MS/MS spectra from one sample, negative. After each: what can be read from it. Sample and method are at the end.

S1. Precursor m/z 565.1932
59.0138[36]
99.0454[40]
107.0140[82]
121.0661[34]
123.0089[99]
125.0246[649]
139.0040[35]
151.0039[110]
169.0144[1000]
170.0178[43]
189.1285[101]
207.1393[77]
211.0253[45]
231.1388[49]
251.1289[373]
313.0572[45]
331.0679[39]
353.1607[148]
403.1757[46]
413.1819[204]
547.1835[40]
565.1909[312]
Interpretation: Ion C27H33O13-, likely [M-H]- of C27H34O13; structure open. Confidence 0.99. Energy setting: 27.5.
Fragment ions: 99.0454 = C5H7O2-; 125.0246 = C6H5O3-; 169.0144 = C7H5O5-; 189.1285 = C13H17O-; 207.1393 = C13H19O2-; 211.0253 = C9H7O6-; 231.1388 = C15H19O2-; 251.1289 = C14H19O4-; 313.0572 = C13H13O9-; 353.1607 = C18H25O7-; 403.1757 = C22H27O7-; 413.1819 = C20H29O9-; 547.1835 = C27H31O12-; 565.1909 = C27H33O13- precursor

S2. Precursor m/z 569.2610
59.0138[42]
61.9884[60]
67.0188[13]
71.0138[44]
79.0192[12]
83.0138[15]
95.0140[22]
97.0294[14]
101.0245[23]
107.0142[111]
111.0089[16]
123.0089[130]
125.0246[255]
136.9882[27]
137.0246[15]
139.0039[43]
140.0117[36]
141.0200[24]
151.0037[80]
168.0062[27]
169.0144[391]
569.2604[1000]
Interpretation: The ion is C28H41O12-. Confidence 0.96. Energy setting: 27.5.
Fragment ions: 59.0138 = C2H3O2-; 71.0138 = C3H3O2-; 95.0140 = C5H3O2-; 101.0245 = C4H5O3-; 111.0089 = C5H3O3-; 125.0246 = C6H5O3-; 141.0200 = C6H5O4-; 169.0144 = C7H5O5-; 569.2604 = C28H41O12- precursor

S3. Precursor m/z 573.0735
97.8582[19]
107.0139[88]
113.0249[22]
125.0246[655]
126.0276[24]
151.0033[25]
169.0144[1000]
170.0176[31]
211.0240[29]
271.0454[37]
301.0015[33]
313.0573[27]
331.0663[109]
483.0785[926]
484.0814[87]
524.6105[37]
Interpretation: The ion is C22H21O18-. Confidence 0.98. Energy setting: 27.5.
Fragment ions: 125.0246 = C6H5O3-; 169.0144 = C7H5O5-; 483.0785 = C20H19O14-

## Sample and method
Species named by the depositors: Persicaria chinensis
Mass spectrometer: Q Exactive
Project: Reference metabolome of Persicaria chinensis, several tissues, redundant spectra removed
